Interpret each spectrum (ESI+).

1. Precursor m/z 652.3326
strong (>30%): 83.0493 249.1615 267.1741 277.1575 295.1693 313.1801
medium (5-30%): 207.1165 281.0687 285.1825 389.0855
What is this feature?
Ion formula C33H50NO12+; adduct and structure open. This ion alone may not settle the call. (p = 0.97). Retention 6.0 min.
Peak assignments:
83.0493 C5H7O+
207.1165 C16H15+
249.1615 C19H21+
267.1741 C19H23O+
277.1575 C20H21O+
285.1825 C19H25O2+
295.1693 C20H23O2+
313.1801 C20H25O3+

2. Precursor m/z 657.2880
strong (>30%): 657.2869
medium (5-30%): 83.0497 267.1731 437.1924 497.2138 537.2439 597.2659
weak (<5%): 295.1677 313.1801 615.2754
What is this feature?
C33H46NaO12+; most likely C33H46O12 as [M+Na]+. No structure assigned. (p = 0.97). Retention 5.9 min.
Peak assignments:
83.0497 C5H7O+
597.2659 C31H42NaO10+ (loss of C2H4O2)
615.2754 C31H44NaO11+ (loss of C2H2O)
657.2869 C33H46NaO12+ precursor

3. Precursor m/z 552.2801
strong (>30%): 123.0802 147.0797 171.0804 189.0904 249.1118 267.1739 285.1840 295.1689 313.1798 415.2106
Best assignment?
C28H42NO10+; most likely C28H38O10 as [M+NH4]+. No structure assigned. (p = 0.98). Retention 5.3 min.
Peak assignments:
123.0802 C8H11O+
147.0797 C10H11O+
171.0804 C12H11O+
189.0904 C12H13O2+
249.1118 C14H17O4+
267.1739 C19H23O+
285.1840 C19H25O2+
295.1689 C20H23O2+
313.1798 C20H25O3+
415.2106 C24H31O6+

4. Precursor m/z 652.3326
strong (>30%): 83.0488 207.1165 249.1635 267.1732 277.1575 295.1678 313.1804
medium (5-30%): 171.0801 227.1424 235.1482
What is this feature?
C33H50NO12+; most likely C33H46O12 as [M+NH4]+. No structure assigned. This ion alone may not settle the call. (p = 0.90). Retention 6.0 min.
Peak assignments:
83.0488 C5H7O+
171.0801 C12H11O+
207.1165 C16H15+
227.1424 C16H19O+
235.1482 C18H19+
249.1635 C19H21+
267.1732 C19H23O+
277.1575 C20H21O+
295.1678 C20H23O2+
313.1804 C20H25O3+

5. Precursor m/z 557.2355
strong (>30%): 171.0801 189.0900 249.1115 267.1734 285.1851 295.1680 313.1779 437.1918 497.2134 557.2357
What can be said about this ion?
C28H38NaO10+; most likely C28H38O10 as [M+Na]+. No structure assigned. (p = 0.98). Retention 5.5 min.
Structure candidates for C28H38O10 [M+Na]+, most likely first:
9% C=C1C(OC(C)=O)CC(=O)C(C)(C)C=CC(C)C(=O)C2(OC(C)=O)CC(C)C(OC(C)=O)C2C1OC(C)=O
3% CC(=O)OC1C(C)=CC23OC2(CC(C)C3OC(C)=O)C(=O)C(C)C(OC(C)=O)C2C(C1OC(C)=O)C2(C)C
88% none of these
Peak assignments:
171.0801 C12H11O+
497.2134 C26H34NaO8+ (loss of C2H4O2)
557.2357 C28H38NaO10+ precursor

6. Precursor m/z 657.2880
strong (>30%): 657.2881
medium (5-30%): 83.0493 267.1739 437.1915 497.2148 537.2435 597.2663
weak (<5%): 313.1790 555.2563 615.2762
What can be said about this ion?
C33H46NaO12+; most likely C33H46O12 as [M+Na]+. No structure assigned. (p = 0.98). Retention 5.9 min.
Peak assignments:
83.0493 C5H7O+
597.2663 C31H42NaO10+ (loss of C2H4O2)
615.2762 C31H44NaO11+ (loss of C2H2O)
657.2881 C33H46NaO12+ precursor

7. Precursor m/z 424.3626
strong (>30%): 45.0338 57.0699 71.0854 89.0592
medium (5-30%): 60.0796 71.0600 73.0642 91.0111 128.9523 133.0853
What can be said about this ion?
[M+NH4]+ of C22H46O6: Laureth-5, CCCCCCCCCCCCOCCOCCOCCOCCOCCO, or an isomer much like it. Likely class: Organooxygen compounds. (p = 0.95). Retention 5.1 min.
Structure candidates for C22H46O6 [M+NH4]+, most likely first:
37% Laureth-5, CCCCCCCCCCCCOCCOCCOCCOCCOCCO
63% none of these
Peak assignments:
45.0338 C2H5O+
57.0699 C4H9+
71.0854 C5H11+
73.0642 C4H9O+

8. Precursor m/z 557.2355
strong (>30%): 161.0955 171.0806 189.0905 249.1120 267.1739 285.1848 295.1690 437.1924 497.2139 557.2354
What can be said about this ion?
C28H38NaO10+; most likely C28H38O10 as [M+Na]+. No structure assigned. (p = 0.99). Retention 5.4 min.
Structure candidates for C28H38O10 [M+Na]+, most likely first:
10% C=C1C(OC(C)=O)CC(=O)C(C)(C)C=CC(C)C(=O)C2(OC(C)=O)CC(C)C(OC(C)=O)C2C1OC(C)=O
3% CC(=O)OC1C(C)=CC23OC2(CC(C)C3OC(C)=O)C(=O)C(C)C(OC(C)=O)C2C(C1OC(C)=O)C2(C)C
87% none of these
Peak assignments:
161.0955 C11H13O+
171.0806 C12H11O+
189.0905 C12H13O2+
497.2139 C26H34NaO8+ (loss of C2H4O2)
557.2354 C28H38NaO10+ precursor

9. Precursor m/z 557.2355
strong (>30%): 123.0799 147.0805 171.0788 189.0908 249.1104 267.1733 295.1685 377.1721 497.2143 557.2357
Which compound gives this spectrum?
C28H38NaO10+; most likely C28H38O10 as [M+Na]+. No structure assigned. (p = 0.96). Retention 5.5 min.
Structure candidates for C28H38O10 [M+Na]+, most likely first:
9% C=C1C(OC(C)=O)CC(=O)C(C)(C)C=CC(C)C(=O)C2(OC(C)=O)CC(C)C(OC(C)=O)C2C1OC(C)=O
3% CC(=O)OC1C(C)=CC23OC2(CC(C)C3OC(C)=O)C(=O)C(C)C(OC(C)=O)C2C(C1OC(C)=O)C2(C)C
88% none of these
Peak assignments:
123.0799 C8H11O+
147.0805 C10H11O+
189.0908 C12H13O2+
377.1721 C22H26NaO4+
497.2143 C26H34NaO8+ (loss of C2H4O2)
557.2357 C28H38NaO10+ precursor

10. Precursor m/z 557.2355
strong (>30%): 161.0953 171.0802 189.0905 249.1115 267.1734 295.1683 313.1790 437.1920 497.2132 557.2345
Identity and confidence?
C28H38NaO10+; most likely C28H38O10 as [M+Na]+. No structure assigned. (p = 0.99). Retention 5.4 min.
Structure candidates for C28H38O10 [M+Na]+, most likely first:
10% C=C1C(OC(C)=O)CC(=O)C(C)(C)C=CC(C)C(=O)C2(OC(C)=O)CC(C)C(OC(C)=O)C2C1OC(C)=O
3% CC(=O)OC1C(C)=CC23OC2(CC(C)C3OC(C)=O)C(=O)C(C)C(OC(C)=O)C2C(C1OC(C)=O)C2(C)C
87% none of these
Peak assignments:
161.0953 C11H13O+
171.0802 C12H11O+
497.2132 C26H34NaO8+ (loss of C2H4O2)
557.2345 C28H38NaO10+ precursor

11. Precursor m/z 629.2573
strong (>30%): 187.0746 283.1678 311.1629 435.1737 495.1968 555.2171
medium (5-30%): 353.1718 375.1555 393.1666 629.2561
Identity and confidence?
C31H42NaO12+; most likely C31H42O12 as [M+Na]+. No structure assigned. (p = 0.93). Retention 5.8 min.
Peak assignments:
375.1555 C22H24NaO4+
435.1737 C24H28NaO6+
629.2561 C31H42NaO12+ precursor

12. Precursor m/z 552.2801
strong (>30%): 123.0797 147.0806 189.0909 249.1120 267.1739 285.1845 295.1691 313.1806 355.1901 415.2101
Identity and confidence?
C28H42NO10+; most likely C28H38O10 as [M+NH4]+. No structure assigned. (p = 0.98). Retention 5.3 min.
Peak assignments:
123.0797 C8H11O+
147.0806 C10H11O+
189.0909 C12H13O2+
249.1120 C14H17O4+
267.1739 C19H23O+
285.1845 C19H25O2+
295.1691 C20H23O2+
313.1806 C20H25O3+
355.1901 C22H27O4+
415.2101 C24H31O6+

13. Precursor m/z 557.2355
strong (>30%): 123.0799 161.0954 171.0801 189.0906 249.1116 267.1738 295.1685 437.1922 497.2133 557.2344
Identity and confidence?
C28H38NaO10+; most likely C28H38O10 as [M+Na]+. No structure assigned. (p = 0.99). Retention 5.4 min.
Structure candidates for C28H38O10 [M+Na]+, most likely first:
10% C=C1C(OC(C)=O)CC(=O)C(C)(C)C=CC(C)C(=O)C2(OC(C)=O)CC(C)C(OC(C)=O)C2C1OC(C)=O
3% CC(=O)OC1C(C)=CC23OC2(CC(C)C3OC(C)=O)C(=O)C(C)C(OC(C)=O)C2C(C1OC(C)=O)C2(C)C
87% none of these
Peak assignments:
123.0799 C8H11O+
161.0954 C11H13O+
171.0801 C12H11O+
189.0906 C12H13O2+
497.2133 C26H34NaO8+ (loss of C2H4O2)
557.2344 C28H38NaO10+ precursor

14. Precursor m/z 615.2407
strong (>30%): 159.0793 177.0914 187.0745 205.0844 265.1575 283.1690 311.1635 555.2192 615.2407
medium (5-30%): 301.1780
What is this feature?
C30H40NaO12+; most likely C30H40O12 as [M+Na]+. No structure assigned. (p = 0.91). Retention 5.3 min.
Structure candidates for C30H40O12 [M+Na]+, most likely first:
9% Esulatin B, C=C1C(OC(C)=O)CC(=O)C(C)(C)C=CC(C)C(=O)C2(OC(C)=O)CC(C)(OC(C)=O)C(OC(C)=O)C2C1OC(C)=O
4% C=C1C(OC(C)=O)C(OC(C)=O)C(=O)C(C)(C)C=CC(C)C(=O)C2(OC(C)=O)CC(C)C(OC(C)=O)C2C1OC(C)=O
87% none of these
Peak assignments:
177.0914 C11H13O2+
555.2192 C28H36NaO10+ (loss of C2H4O2)
615.2407 C30H40NaO12+ precursor

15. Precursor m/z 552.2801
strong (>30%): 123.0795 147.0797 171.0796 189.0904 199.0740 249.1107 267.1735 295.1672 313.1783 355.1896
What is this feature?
C28H42NO10+; most likely C28H38O10 as [M+NH4]+. No structure assigned. (p = 0.98). Retention 5.4 min.
Peak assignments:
123.0795 C8H11O+
147.0797 C10H11O+
171.0796 C12H11O+
189.0904 C12H13O2+
199.0740 C13H11O2+
249.1107 C14H17O4+
267.1735 C19H23O+
295.1672 C20H23O2+
313.1783 C20H25O3+
355.1896 C22H27O4+

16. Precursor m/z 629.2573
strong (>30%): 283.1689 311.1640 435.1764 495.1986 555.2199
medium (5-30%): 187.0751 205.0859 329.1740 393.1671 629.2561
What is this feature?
C31H42NaO12+; most likely C31H42O12 as [M+Na]+. No structure assigned. (p = 0.96). Retention 5.8 min.
Peak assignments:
187.0751 C12H11O2+
205.0859 C12H13O3+
435.1764 C24H28NaO6+
629.2561 C31H42NaO12+ precursor

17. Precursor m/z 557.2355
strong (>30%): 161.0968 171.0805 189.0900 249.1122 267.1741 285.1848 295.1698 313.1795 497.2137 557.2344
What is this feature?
C28H38NaO10+; most likely C28H38O10 as [M+Na]+. No structure assigned. (p = 0.98). Retention 5.3 min.
Structure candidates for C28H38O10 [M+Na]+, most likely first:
10% C=C1C(OC(C)=O)CC(=O)C(C)(C)C=CC(C)C(=O)C2(OC(C)=O)CC(C)C(OC(C)=O)C2C1OC(C)=O
3% CC(=O)OC1C(C)=CC23OC2(CC(C)C3OC(C)=O)C(=O)C(C)C(OC(C)=O)C2C(C1OC(C)=O)C2(C)C
87% none of these
Peak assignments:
161.0968 C11H13O+
171.0805 C12H11O+
249.1122 C14H17O4+
497.2137 C26H34NaO8+ (loss of C2H4O2)
557.2344 C28H38NaO10+ precursor

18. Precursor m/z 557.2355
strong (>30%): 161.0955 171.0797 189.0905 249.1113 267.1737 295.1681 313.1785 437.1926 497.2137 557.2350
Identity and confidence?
C28H38NaO10+; most likely C28H38O10 as [M+Na]+. No structure assigned. (p = 0.99). Retention 5.3 min.
Structure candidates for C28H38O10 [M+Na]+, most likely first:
10% C=C1C(OC(C)=O)CC(=O)C(C)(C)C=CC(C)C(=O)C2(OC(C)=O)CC(C)C(OC(C)=O)C2C1OC(C)=O
3% CC(=O)OC1C(C)=CC23OC2(CC(C)C3OC(C)=O)C(=O)C(C)C(OC(C)=O)C2C(C1OC(C)=O)C2(C)C
87% none of these
Peak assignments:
161.0955 C11H13O+
189.0905 C12H13O2+
497.2137 C26H34NaO8+ (loss of C2H4O2)
557.2350 C28H38NaO10+ precursor

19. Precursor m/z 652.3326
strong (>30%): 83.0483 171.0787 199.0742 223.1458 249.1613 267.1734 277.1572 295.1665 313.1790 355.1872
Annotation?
Ion formula C33H50NO12+; adduct and structure open. This ion alone may not settle the call. (p = 0.97). Retention 6.0 min.
Peak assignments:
83.0483 C5H7O+
199.0742 C13H11O2+
267.1734 C19H23O+
277.1572 C20H21O+
295.1665 C20H23O2+
313.1790 C20H25O3+
355.1872 C22H27O4+

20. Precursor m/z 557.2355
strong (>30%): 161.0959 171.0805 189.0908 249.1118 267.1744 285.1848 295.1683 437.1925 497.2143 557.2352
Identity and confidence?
C28H38NaO10+; most likely C28H38O10 as [M+Na]+. No structure assigned. (p = 0.99). Retention 5.3 min.
Structure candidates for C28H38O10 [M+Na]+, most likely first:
10% C=C1C(OC(C)=O)CC(=O)C(C)(C)C=CC(C)C(=O)C2(OC(C)=O)CC(C)C(OC(C)=O)C2C1OC(C)=O
3% CC(=O)OC1C(C)=CC23OC2(CC(C)C3OC(C)=O)C(=O)C(C)C(OC(C)=O)C2C(C1OC(C)=O)C2(C)C
87% none of these
Peak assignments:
161.0959 C11H13O+
171.0805 C12H11O+
189.0908 C12H13O2+
497.2143 C26H34NaO8+ (loss of C2H4O2)
557.2352 C28H38NaO10+ precursor

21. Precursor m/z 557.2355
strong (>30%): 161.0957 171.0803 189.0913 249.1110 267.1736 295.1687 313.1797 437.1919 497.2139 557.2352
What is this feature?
C28H38NaO10+; most likely C28H38O10 as [M+Na]+. No structure assigned. (p = 0.99). Retention 5.4 min.
Structure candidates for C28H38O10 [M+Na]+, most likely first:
10% C=C1C(OC(C)=O)CC(=O)C(C)(C)C=CC(C)C(=O)C2(OC(C)=O)CC(C)C(OC(C)=O)C2C1OC(C)=O
3% CC(=O)OC1C(C)=CC23OC2(CC(C)C3OC(C)=O)C(=O)C(C)C(OC(C)=O)C2C(C1OC(C)=O)C2(C)C
87% none of these
Peak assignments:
161.0957 C11H13O+
171.0803 C12H11O+
189.0913 C12H13O2+
497.2139 C26H34NaO8+ (loss of C2H4O2)
557.2352 C28H38NaO10+ precursor

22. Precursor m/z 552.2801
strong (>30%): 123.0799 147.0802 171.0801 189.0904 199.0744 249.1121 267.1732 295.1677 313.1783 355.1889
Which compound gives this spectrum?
C28H42NO10+; most likely C28H38O10 as [M+NH4]+. No structure assigned. (p = 0.98). Retention 5.3 min.
Peak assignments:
123.0799 C8H11O+
147.0802 C10H11O+
171.0801 C12H11O+
189.0904 C12H13O2+
199.0744 C13H11O2+
249.1121 C14H17O4+
267.1732 C19H23O+
295.1677 C20H23O2+
313.1783 C20H25O3+
355.1889 C22H27O4+

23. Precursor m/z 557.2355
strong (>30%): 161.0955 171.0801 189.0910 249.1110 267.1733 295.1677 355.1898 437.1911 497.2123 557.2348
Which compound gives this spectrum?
C28H38NaO10+; most likely C28H38O10 as [M+Na]+. No structure assigned. (p = 0.98). Retention 5.5 min.
Structure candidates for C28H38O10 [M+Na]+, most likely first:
9% C=C1C(OC(C)=O)CC(=O)C(C)(C)C=CC(C)C(=O)C2(OC(C)=O)CC(C)C(OC(C)=O)C2C1OC(C)=O
3% CC(=O)OC1C(C)=CC23OC2(CC(C)C3OC(C)=O)C(=O)C(C)C(OC(C)=O)C2C(C1OC(C)=O)C2(C)C
88% none of these
Peak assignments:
161.0955 C11H13O+
171.0801 C12H11O+
189.0910 C12H13O2+
437.1911 C24H30NaO6+
497.2123 C26H34NaO8+ (loss of C2H4O2)
557.2348 C28H38NaO10+ precursor

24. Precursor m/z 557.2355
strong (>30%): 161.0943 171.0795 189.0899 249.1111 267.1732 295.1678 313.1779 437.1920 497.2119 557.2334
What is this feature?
C28H38NaO10+; most likely C28H38O10 as [M+Na]+. No structure assigned. (p = 0.99). Retention 5.4 min.
Structure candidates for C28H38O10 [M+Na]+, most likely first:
10% C=C1C(OC(C)=O)CC(=O)C(C)(C)C=CC(C)C(=O)C2(OC(C)=O)CC(C)C(OC(C)=O)C2C1OC(C)=O
3% CC(=O)OC1C(C)=CC23OC2(CC(C)C3OC(C)=O)C(=O)C(C)C(OC(C)=O)C2C(C1OC(C)=O)C2(C)C
87% none of these
Peak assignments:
161.0943 C9H14NaO+
497.2119 C26H34NaO8+ (loss of C2H4O2)
557.2334 C28H38NaO10+ precursor

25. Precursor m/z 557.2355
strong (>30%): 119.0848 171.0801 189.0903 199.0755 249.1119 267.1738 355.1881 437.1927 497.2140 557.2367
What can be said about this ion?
C28H38NaO10+; most likely C28H38O10 as [M+Na]+. No structure assigned. (p = 0.96). Retention 5.2 min.
Structure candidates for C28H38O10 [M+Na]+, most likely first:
9% C=C1C(OC(C)=O)CC(=O)C(C)(C)C=CC(C)C(=O)C2(OC(C)=O)CC(C)C(OC(C)=O)C2C1OC(C)=O
3% CC(=O)OC1C(C)=CC23OC2(CC(C)C3OC(C)=O)C(=O)C(C)C(OC(C)=O)C2C(C1OC(C)=O)C2(C)C
88% none of these
Peak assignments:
119.0848 C9H11+
171.0801 C12H11O+
199.0755 C13H11O2+
497.2140 C26H34NaO8+ (loss of C2H4O2)
557.2367 C28H38NaO10+ precursor

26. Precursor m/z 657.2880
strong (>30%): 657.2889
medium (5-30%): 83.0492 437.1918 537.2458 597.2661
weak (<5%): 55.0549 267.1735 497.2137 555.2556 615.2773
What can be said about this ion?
C33H46NaO12+; most likely C33H46O12 as [M+Na]+. No structure assigned. (p = 0.98). Retention 5.9 min.
Peak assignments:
55.0549 C4H7+
83.0492 C5H7O+
597.2661 C31H42NaO10+ (loss of C2H4O2)
615.2773 C31H44NaO11+ (loss of C2H2O)
657.2889 C33H46NaO12+ precursor

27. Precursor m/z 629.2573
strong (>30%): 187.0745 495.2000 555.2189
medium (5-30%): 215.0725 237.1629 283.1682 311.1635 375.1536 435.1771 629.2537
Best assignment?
C31H42NaO12+; most likely C31H42O12 as [M+Na]+. No structure assigned. (p = 0.94). Retention 5.8 min.
Peak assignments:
375.1536 C22H24NaO4+
435.1771 C24H28NaO6+
629.2537 C31H42NaO12+ precursor

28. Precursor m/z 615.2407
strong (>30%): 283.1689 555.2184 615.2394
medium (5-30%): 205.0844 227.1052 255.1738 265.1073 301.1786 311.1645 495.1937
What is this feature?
C30H40NaO12+; most likely C30H40O12 as [M+Na]+. No structure assigned. (p = 0.91). Retention 5.3 min.
Structure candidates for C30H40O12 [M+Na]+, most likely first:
9% Esulatin B, C=C1C(OC(C)=O)CC(=O)C(C)(C)C=CC(C)C(=O)C2(OC(C)=O)CC(C)(OC(C)=O)C(OC(C)=O)C2C1OC(C)=O
4% C=C1C(OC(C)=O)C(OC(C)=O)C(=O)C(C)(C)C=CC(C)C(=O)C2(OC(C)=O)CC(C)C(OC(C)=O)C2C1OC(C)=O
87% none of these
Peak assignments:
265.1073 C14H17O5+
555.2184 C28H36NaO10+ (loss of C2H4O2)
615.2394 C30H40NaO12+ precursor

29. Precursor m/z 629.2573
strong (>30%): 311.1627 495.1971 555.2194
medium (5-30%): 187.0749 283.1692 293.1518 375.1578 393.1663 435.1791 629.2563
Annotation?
C31H42NaO12+; most likely C31H42O12 as [M+Na]+. No structure assigned. (p = 0.94). Retention 5.7 min.
Peak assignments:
187.0749 C12H11O2+
375.1578 C22H24NaO4+
435.1791 C24H28NaO6+
629.2563 C31H42NaO12+ precursor

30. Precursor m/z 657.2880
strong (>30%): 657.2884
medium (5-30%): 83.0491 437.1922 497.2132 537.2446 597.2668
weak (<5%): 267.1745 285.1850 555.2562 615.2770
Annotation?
C33H46NaO12+; most likely C33H46O12 as [M+Na]+. No structure assigned. (p = 0.99). Retention 6.0 min.
Peak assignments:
83.0491 C5H7O+
597.2668 C31H42NaO10+ (loss of C2H4O2)
615.2770 C31H44NaO11+ (loss of C2H2O)
657.2884 C33H46NaO12+ precursor

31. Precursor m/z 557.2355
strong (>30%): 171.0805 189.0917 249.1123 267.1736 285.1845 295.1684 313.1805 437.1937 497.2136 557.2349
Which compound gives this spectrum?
C28H38NaO10+; most likely C28H38O10 as [M+Na]+. No structure assigned. (p = 0.99). Retention 5.3 min.
Structure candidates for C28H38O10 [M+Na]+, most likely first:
10% C=C1C(OC(C)=O)CC(=O)C(C)(C)C=CC(C)C(=O)C2(OC(C)=O)CC(C)C(OC(C)=O)C2C1OC(C)=O
3% CC(=O)OC1C(C)=CC23OC2(CC(C)C3OC(C)=O)C(=O)C(C)C(OC(C)=O)C2C(C1OC(C)=O)C2(C)C
87% none of these
Peak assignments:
171.0805 C12H11O+
189.0917 C12H13O2+
249.1123 C14H17O4+
497.2136 C26H34NaO8+ (loss of C2H4O2)
557.2349 C28H38NaO10+ precursor

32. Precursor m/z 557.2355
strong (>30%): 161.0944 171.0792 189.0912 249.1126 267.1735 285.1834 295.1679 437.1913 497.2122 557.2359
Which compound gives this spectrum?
C28H38NaO10+; most likely C28H38O10 as [M+Na]+. No structure assigned. (p = 0.95). Retention 5.2 min.
Structure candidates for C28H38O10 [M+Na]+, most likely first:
9% C=C1C(OC(C)=O)CC(=O)C(C)(C)C=CC(C)C(=O)C2(OC(C)=O)CC(C)C(OC(C)=O)C2C1OC(C)=O
3% CC(=O)OC1C(C)=CC23OC2(CC(C)C3OC(C)=O)C(=O)C(C)C(OC(C)=O)C2C(C1OC(C)=O)C2(C)C
88% none of these
Peak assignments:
161.0944 C9H14NaO+
189.0912 C12H13O2+
249.1126 C14H17O4+
437.1913 C24H30NaO6+
497.2122 C26H34NaO8+ (loss of C2H4O2)
557.2359 C28H38NaO10+ precursor

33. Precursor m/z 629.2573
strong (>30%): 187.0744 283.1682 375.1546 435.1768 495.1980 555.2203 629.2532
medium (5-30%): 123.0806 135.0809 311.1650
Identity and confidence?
C31H42NaO12+; most likely C31H42O12 as [M+Na]+. No structure assigned. (p = 0.94). Retention 5.8 min.
Peak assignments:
123.0806 C8H11O+
135.0809 C9H11O+
311.1650 C20H23O3+
375.1546 C22H24NaO4+
435.1768 C24H28NaO6+
629.2532 C31H42NaO12+ precursor

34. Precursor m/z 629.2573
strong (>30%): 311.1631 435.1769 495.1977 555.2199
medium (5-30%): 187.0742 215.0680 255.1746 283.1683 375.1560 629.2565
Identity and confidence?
C31H42NaO12+; most likely C31H42O12 as [M+Na]+. No structure assigned. (p = 0.94). Retention 5.8 min.
Peak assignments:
215.0680 C11H12NaO3+
255.1746 C18H23O+
375.1560 C22H24NaO4+
435.1769 C24H28NaO6+
629.2565 C31H42NaO12+ precursor

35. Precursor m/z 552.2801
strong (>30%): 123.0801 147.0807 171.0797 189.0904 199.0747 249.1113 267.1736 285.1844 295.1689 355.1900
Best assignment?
C28H42NO10+; most likely C28H38O10 as [M+NH4]+. No structure assigned. (p = 0.98). Retention 5.4 min.
Peak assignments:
123.0801 C8H11O+
147.0807 C10H11O+
171.0797 C12H11O+
189.0904 C12H13O2+
199.0747 C13H11O2+
249.1113 C14H17O4+
267.1736 C19H23O+
285.1844 C19H25O2+
295.1689 C20H23O2+
355.1900 C22H27O4+

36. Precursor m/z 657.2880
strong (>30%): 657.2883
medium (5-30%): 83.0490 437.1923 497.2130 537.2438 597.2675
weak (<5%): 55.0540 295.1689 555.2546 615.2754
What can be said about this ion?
C33H46NaO12+; most likely C33H46O12 as [M+Na]+. No structure assigned. (p = 0.98). Retention 6.0 min.
Peak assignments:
55.0540 C4H7+
83.0490 C5H7O+
597.2675 C31H42NaO10+ (loss of C2H4O2)
615.2754 C31H44NaO11+ (loss of C2H2O)
657.2883 C33H46NaO12+ precursor

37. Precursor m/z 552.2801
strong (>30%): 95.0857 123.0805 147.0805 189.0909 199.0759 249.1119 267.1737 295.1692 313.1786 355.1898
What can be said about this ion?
C28H42NO10+; most likely C28H38O10 as [M+NH4]+. No structure assigned. (p = 0.98). Retention 5.3 min.
Peak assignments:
95.0857 C7H11+
123.0805 C8H11O+
147.0805 C10H11O+
189.0909 C12H13O2+
199.0759 C13H11O2+
249.1119 C14H17O4+
267.1737 C19H23O+
295.1692 C20H23O2+
313.1786 C20H25O3+
355.1898 C22H27O4+

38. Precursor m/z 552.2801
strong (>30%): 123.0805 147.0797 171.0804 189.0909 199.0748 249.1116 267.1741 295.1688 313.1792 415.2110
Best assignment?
C28H42NO10+; most likely C28H38O10 as [M+NH4]+. No structure assigned. (p = 0.98). Retention 5.4 min.
Peak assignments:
123.0805 C8H11O+
147.0797 C10H11O+
171.0804 C12H11O+
189.0909 C12H13O2+
199.0748 C13H11O2+
249.1116 C14H17O4+
267.1741 C19H23O+
295.1688 C20H23O2+
313.1792 C20H25O3+
415.2110 C24H31O6+

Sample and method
Sample origin: Euphorbia amygdaloides ssp semiperfoliata
Preparation in this study: Plant extract and fractions analysed by supercritical fluid chromatography (CO2 with ethanol) on an Agilent 6540 QTOF.
This injection: method: SFC-QTOF MS/MS, Agilent 6540, CO2 with ethanol
Data set: SFC-MS/MS of extract and fractions from Euphorbia amygdaloides ssp semiperfoliata (Euphorbiaceae, plant)
